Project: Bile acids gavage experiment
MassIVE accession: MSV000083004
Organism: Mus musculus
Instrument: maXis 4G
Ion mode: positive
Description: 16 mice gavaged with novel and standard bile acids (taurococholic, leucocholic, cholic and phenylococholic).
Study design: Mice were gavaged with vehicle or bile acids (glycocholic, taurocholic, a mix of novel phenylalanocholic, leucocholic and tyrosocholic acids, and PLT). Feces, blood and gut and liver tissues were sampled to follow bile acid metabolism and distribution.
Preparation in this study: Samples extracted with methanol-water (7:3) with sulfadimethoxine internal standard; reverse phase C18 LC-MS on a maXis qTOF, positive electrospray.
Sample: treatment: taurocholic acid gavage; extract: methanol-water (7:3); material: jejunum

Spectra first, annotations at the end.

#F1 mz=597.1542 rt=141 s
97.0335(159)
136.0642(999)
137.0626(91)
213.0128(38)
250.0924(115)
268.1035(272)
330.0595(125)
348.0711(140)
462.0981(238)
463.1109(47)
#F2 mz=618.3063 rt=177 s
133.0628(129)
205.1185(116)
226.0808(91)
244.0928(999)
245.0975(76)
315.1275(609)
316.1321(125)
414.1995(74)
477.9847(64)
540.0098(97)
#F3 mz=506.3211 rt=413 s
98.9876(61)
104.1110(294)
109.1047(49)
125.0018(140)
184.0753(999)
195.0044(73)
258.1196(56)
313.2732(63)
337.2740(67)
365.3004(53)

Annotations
F1 (597.1542): C20H26N10O10P+; most likely C20H25N10O10P as [M+H]+. No structure assigned. Likely class: Purine nucleotides. (p = 0.98).
Possible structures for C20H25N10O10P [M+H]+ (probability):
  Nc1ncnc2c1ncn2C1OC(COP(=O)(O)OC2C(CO)OC(n3cnc4c(N)ncnc43)C2O)C(O)C1O, p=0.46
  Nc1ncnc2c1ncn2C1OC(COP(=O)(O)OC2C(O)C(CO)OC2n2cnc3c(N)ncnc32)C(O)C1O, p=0.18
  Nc1ncnc2c1ncn2C1OC(COP(=O)(O)OCC2OC(n3cnc4c(N)ncnc43)C(O)C2O)C(O)C1O, p=0.03
  Nc1ncnc2c1ncn2C1OC(CO)C(OP(=O)(O)OC2C(CO)OC(n3cnc4c(N)ncnc43)C2O)C1O, p=0.03
  other, p=0.30
F2 (618.3063): C25H44N7O11+; most likely C25H43N7O11 as [M+H]+. No structure assigned. Likely class: Carboxylic acids and derivatives. (p = 0.90).
Assigned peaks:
  133.0628 = C7H7N3+•
  205.1185 = C8H17N2O4+
  244.0928 = C9H14N3O5+
Possible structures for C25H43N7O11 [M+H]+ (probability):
  CC(NC(=O)C(CCC(N)=O)NC(=O)C(N)CC(=O)O)C(=O)NC(C(=O)NC(CO)C(=O)NC(C(=O)O)C(C)C)C(C)C (in silico), p=0.12
  other, p=0.88
F3 (506.3211): The ion is C25H49NO7P+. Likely class: Glycerophospholipids. (p = 0.99).
Assigned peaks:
  184.0753 = C12H10NO+
  313.2732 = C19H37O3+ (loss of C6H12NO4P)
  337.2740 = C21H37O3+ (loss of C4H12NO4P)
